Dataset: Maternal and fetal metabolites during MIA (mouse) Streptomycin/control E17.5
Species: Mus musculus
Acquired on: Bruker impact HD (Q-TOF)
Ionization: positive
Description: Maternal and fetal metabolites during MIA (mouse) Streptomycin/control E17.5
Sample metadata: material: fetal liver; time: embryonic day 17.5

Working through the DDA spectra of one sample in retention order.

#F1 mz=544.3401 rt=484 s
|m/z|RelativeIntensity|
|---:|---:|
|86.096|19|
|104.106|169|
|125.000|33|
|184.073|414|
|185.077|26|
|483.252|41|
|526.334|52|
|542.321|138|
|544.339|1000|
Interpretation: Level 3: LPC 20:4 | C28H50NO7P | [M+H]+.
Assigned peaks: 544.339 C28H51NO7P+ precursor | 184.073 C5H15NO4P+ | 125.000 C2H6O4P+ | 104.106 C5H14NO+ | 86.096 C5H12N+

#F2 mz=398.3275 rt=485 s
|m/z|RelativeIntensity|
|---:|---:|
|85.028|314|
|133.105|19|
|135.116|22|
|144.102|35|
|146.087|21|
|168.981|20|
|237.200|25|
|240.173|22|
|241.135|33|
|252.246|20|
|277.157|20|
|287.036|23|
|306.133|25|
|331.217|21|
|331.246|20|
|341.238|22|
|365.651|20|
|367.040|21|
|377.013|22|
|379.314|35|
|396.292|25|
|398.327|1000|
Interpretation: Composition C23H44NO4+; not identified further. Likely class: Fatty Acyls.
Assigned peaks: 398.327 C23H44NO4+ precursor | 144.102 C7H14NO2+ | 85.028 C4H5O2+

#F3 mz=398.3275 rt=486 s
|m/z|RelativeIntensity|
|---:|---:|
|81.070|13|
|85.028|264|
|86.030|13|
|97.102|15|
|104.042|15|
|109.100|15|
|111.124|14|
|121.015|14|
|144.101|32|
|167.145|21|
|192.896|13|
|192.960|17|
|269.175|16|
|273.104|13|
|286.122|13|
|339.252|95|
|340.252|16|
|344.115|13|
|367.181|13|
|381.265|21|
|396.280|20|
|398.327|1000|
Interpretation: CAR 16:1, C23H43NO4, [M+H]+; acylcarnitine by its class-specific fragments.
Assigned peaks: 398.327 C23H44NO4+ precursor | 339.252 C20H35O4+ | 269.175 C15H25O4+ | 97.102 C7H13+ | 85.028 C4H5O2+ | 81.070 C6H9+

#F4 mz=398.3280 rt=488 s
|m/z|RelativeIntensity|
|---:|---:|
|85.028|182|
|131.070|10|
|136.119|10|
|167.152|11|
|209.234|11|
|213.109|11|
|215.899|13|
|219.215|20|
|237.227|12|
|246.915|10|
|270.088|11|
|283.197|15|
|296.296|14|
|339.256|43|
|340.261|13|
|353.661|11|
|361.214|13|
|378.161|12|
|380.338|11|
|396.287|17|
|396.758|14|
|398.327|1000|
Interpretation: Composition C23H44NO4+; not identified further. Likely class: Fatty Acyls.
Assigned peaks: 398.327 C23H44NO4+ precursor | 296.296 C19H38NO+ | 85.028 C4H5O2+

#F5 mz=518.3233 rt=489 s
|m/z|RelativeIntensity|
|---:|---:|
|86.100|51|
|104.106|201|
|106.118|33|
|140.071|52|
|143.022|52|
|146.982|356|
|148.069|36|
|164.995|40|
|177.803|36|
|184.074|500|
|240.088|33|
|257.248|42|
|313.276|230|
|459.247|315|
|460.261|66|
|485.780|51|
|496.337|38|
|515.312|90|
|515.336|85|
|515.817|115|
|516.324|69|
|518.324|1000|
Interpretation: Composition C24H50NNaO7P+; not identified further. Likely class: Glycerophospholipids.
Assigned peaks: 518.324 C24H50NNaO7P+ precursor | 459.247 C21H41NaO7P+ | 313.276 C19H37O3+ | 257.248 C16H33O2+ | 146.982 C2H5NaO4P+ | 143.022 C5H5NO4+• | 140.071 C7H10NO2+ | 104.106 C5H14NO+

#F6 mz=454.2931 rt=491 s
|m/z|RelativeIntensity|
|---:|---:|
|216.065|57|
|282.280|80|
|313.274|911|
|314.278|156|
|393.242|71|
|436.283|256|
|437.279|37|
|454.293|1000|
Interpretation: LPE 16:0, C21H44NO7P, [M+H]+; lysophosphatidylethanolamine by its class-specific fragments.
Assigned peaks: 454.293 C21H45NO7P+ precursor | 436.283 C21H43NO6P+ | 393.242 C19H38O6P+ | 313.274 C19H37O3+ | 282.280 C18H36NO+

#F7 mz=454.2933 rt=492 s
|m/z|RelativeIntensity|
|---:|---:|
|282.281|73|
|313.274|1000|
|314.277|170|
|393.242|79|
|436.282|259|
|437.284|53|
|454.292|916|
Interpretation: lysophosphatidylethanolamine; LPE 16:0; C21H44NO7P; [M+H]+.
Assigned peaks: 454.292 C21H45NO7P+ precursor | 436.282 C21H43NO6P+ | 393.242 C19H38O6P+ | 313.274 C19H37O3+

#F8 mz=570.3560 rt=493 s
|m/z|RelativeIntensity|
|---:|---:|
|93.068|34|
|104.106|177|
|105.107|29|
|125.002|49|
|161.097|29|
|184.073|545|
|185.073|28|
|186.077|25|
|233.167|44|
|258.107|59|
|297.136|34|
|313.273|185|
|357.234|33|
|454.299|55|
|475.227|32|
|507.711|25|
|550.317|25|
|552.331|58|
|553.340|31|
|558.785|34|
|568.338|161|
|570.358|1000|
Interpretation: lysophosphatidylcholine; LPC 22:5; C30H52NO7P; [M+H]+.
Assigned peaks: 570.358 C30H53NO7P+ precursor | 313.273 C19H37O3+ | 184.073 C5H15NO4P+ | 104.106 C5H14NO+

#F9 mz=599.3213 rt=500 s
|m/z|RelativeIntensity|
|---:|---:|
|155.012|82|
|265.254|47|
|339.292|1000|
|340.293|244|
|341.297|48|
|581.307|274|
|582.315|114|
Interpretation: Likely formula C27H51O12P ([M+H]+, ion C27H52O12P+). Likely class: Glycerophospholipids.
Assigned peaks: 581.307 C27H50O11P+ | 339.292 C21H39O3+ | 265.254 C18H33O+

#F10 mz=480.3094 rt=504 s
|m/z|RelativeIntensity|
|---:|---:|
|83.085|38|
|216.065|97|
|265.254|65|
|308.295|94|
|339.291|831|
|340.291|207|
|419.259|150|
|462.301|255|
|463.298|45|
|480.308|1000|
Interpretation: Fragments are those of a lysophosphatidylethanolamine. Mass fits LPE 18:1, C23H46NO7P, as [M+H]+.
Assigned peaks: 480.308 C23H47NO7P+ precursor | 462.301 C23H45NO6P+ | 339.291 C21H39O3+ | 308.295 C20H38NO+ | 265.254 C18H33O+ | 83.085 C6H11+

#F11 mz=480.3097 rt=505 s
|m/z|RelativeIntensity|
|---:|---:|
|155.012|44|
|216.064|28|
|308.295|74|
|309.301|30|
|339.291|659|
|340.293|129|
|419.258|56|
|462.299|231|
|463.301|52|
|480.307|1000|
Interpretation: LPE 18:1, C23H46NO7P, [M+H]+; lysophosphatidylethanolamine by its class-specific fragments.
Assigned peaks: 480.307 C23H47NO7P+ precursor | 462.299 C23H45NO6P+ | 419.258 C21H40O6P+ | 339.291 C21H39O3+ | 308.295 C20H38NO+ | 216.064 C5H15NO6P+

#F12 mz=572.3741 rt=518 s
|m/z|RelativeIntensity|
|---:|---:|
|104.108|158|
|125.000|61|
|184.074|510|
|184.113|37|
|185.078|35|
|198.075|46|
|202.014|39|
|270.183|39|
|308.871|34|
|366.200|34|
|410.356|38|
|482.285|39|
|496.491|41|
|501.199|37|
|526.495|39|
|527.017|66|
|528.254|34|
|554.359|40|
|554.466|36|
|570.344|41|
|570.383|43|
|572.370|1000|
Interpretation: Fragments are those of a lysophosphatidylcholine. Mass fits LPC 22:4, C30H54NO7P, as [M+H]+.
Assigned peaks: 572.370 C30H55NO7P+ precursor | 270.183 C11H29NO4P+ | 184.113 C13H14N+ | 184.074 C5H15NO4P+ | 125.000 C2H6O4P+ | 104.108 C5H14NO+

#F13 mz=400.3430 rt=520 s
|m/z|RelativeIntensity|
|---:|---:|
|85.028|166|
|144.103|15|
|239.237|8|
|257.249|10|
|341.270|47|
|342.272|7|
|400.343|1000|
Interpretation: Level 3: CAR 16:0 | C23H45NO4 | [M+H]+.
Assigned peaks: 400.343 C23H46NO4+ precursor | 341.270 C20H37O4+ | 239.237 C16H31O+ | 144.103 C7H14NO2+ | 85.028 C4H5O2+

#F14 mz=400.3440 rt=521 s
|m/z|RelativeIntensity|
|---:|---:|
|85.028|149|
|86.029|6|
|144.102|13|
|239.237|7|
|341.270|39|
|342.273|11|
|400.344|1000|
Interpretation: Lipid: CAR 16:0 (C23H45NO4, [M+H]+).
Assigned peaks: 400.344 C23H46NO4+ precursor | 341.270 C20H37O4+ | 239.237 C16H31O+ | 144.102 C7H14NO2+ | 85.028 C4H5O2+

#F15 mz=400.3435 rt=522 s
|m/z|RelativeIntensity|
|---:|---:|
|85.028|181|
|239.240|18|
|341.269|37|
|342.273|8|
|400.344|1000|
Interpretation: Level 3: CAR 16:0 | C23H45NO4 | [M+H]+.
Assigned peaks: 400.344 C23H46NO4+ precursor | 341.269 C20H37O4+ | 85.028 C4H5O2+

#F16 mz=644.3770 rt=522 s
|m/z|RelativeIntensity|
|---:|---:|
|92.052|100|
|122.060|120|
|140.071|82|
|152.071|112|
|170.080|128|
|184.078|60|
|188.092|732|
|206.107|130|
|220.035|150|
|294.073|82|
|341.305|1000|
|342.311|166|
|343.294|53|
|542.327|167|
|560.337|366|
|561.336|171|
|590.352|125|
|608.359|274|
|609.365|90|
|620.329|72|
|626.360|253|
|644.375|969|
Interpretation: Likely formula C29H58NO12P ([M+H]+, ion C29H59NO12P+). Likely class: Glycerophospholipids.
Assigned peaks: 644.375 C29H59NO12P+ precursor | 608.359 C29H55NO10P+ | 560.337 C28H51NO8P+ | 542.327 C28H49NO7P+ | 341.305 C21H41O3+ | 188.092 C8H14NO4+ | 152.071 C8H10NO2+ | 140.071 C7H10NO2+ | 122.060 C7H8NO+
Candidates for C29H58NO12P [M+H]+, with the chance of each: 0.29 CCCCCCCCCCCCCCCCCC(=O)OCC(O)COP(=O)(O)OCCNCC1(O)OCC(O)C(O)C1O | 0.17 CCCCCCCCCCCCCCCCCC(=O)OC(CO)COP(=O)(O)OCCNCC1(O)OCC(O)C(O)C1O | 0.54 other

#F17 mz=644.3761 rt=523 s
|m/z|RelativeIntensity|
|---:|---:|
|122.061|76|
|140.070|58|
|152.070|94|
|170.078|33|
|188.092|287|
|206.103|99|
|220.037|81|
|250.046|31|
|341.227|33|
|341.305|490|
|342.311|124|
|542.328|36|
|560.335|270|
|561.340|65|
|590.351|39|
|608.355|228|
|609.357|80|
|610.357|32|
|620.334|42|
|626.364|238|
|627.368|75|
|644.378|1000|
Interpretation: Likely formula C29H58NO12P ([M+H]+, ion C29H59NO12P+). Likely class: Glycerophospholipids.
Assigned peaks: 644.378 C29H59NO12P+ precursor | 608.355 C29H55NO10P+ | 560.335 C28H51NO8P+ | 542.328 C28H49NO7P+ | 341.305 C21H41O3+ | 341.227 C26H29+ | 220.037 C7H11NO5P+ | 206.103 C8H16NO5+ | 188.092 C8H14NO4+ | 152.070 C8H10NO2+ | 122.061 C7H8NO+
Candidates for C29H58NO12P [M+H]+, with the chance of each: 0.29 CCCCCCCCCCCCCCCCCC(=O)OCC(O)COP(=O)(O)OCCNCC1(O)OCC(O)C(O)C1O | 0.17 CCCCCCCCCCCCCCCCCC(=O)OC(CO)COP(=O)(O)OCCNCC1(O)OCC(O)C(O)C1O | 0.54 other

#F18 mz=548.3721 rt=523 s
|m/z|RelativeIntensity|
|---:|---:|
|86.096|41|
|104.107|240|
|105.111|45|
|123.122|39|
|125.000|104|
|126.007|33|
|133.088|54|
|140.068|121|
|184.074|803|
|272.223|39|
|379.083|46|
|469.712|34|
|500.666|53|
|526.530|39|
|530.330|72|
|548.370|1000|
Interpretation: Fragments are those of a lysophosphatidylcholine. Mass fits LPC 20:2, C28H54NO7P, as [M+H]+.
Assigned peaks: 548.370 C28H55NO7P+ precursor | 272.223 C15H30NO3+ | 184.074 C5H15NO4P+ | 125.000 C2H6O4P+ | 104.107 C5H14NO+ | 86.096 C5H12N+

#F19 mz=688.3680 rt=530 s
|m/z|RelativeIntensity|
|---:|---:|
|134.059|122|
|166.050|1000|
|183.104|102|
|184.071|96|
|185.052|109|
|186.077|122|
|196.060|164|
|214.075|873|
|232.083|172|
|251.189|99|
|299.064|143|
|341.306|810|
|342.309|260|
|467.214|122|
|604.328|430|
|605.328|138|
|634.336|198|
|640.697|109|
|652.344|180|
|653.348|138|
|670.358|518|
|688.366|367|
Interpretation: Formula only (level 4): C39H47F2N5O4, [M+H]+.
Assigned peaks: 688.366 C39H48F2N5O4+ precursor | 670.358 C39H46F2N5O3+ | 634.336 C39H42F2N5O+ | 605.328 C38H42FN4O2+ | 341.306 C21H41O3+ | 299.064 C16H9F2N2O2+ | 232.083 C10H10N5O2+ | 196.060 C9H10NO4+ | 186.077 C8H12NO4+ | 166.050 C8H8NO3+

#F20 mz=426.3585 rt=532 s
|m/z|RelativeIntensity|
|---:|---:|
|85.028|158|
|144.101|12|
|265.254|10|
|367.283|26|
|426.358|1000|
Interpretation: Composition C25H48NO4+; not identified further. Likely class: Fatty Acyls.
Assigned peaks: 426.358 C25H48NO4+ precursor | 265.254 C18H33O+ | 85.028 C4H5O2+

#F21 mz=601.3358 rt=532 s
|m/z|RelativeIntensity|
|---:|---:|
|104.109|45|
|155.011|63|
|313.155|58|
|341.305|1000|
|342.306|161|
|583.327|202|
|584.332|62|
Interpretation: Lipid LPI 18:0 (C27H53O12P, [M+H]+); chains and positions are not fixed.
Assigned peaks: 583.327 C27H52O11P+ | 341.305 C21H41O3+ | 155.011 C3H8O5P+

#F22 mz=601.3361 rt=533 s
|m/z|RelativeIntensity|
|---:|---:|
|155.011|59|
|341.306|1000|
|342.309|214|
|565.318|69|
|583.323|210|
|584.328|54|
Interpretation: Lipid LPI 18:0 (C27H53O12P, [M+H]+); chains and positions are not fixed.
Assigned peaks: 583.323 C27H52O11P+ | 341.306 C21H41O3+ | 155.011 C3H8O5P+

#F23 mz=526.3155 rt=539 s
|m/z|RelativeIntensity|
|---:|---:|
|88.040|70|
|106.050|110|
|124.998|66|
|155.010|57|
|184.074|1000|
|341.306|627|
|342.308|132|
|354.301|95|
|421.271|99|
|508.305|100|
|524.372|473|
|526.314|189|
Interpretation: Lipid LPS 18:0 (C24H48NO9P, [M+H]+); chains and positions are not fixed.
Assigned peaks: 526.314 C24H49NO9P+ precursor | 508.305 C24H47NO8P+ | 421.271 C21H42O6P+ | 354.301 C21H40NO3+ | 341.306 C21H41O3+ | 184.074 C5H15NO4P+ | 155.010 C3H8O5P+ | 106.050 C3H8NO3+ | 88.040 C3H6NO2+

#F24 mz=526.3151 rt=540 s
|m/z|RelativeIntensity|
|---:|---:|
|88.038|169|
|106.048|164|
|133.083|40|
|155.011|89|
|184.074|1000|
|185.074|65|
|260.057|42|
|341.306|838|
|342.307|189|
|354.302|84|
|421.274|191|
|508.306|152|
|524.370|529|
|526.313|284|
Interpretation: Lipid LPS 18:0 (C24H48NO9P, [M+H]+); chains and positions are not fixed.
Assigned peaks: 526.313 C24H49NO9P+ precursor | 508.306 C24H47NO8P+ | 354.302 C21H40NO3+ | 341.306 C21H41O3+ | 184.074 C5H15NO4P+ | 155.011 C3H8O5P+

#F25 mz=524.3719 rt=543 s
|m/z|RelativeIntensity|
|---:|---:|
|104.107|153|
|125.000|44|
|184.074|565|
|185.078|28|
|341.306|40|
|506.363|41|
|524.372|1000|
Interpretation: LPC 18:0, C26H54NO7P, [M+H]+; lysophosphatidylcholine by its class-specific fragments.
Assigned peaks: 524.372 C26H55NO7P+ precursor | 506.363 C26H53NO6P+ | 341.306 C21H41O3+ | 184.074 C5H15NO4P+ | 125.000 C2H6O4P+ | 104.107 C5H14NO+
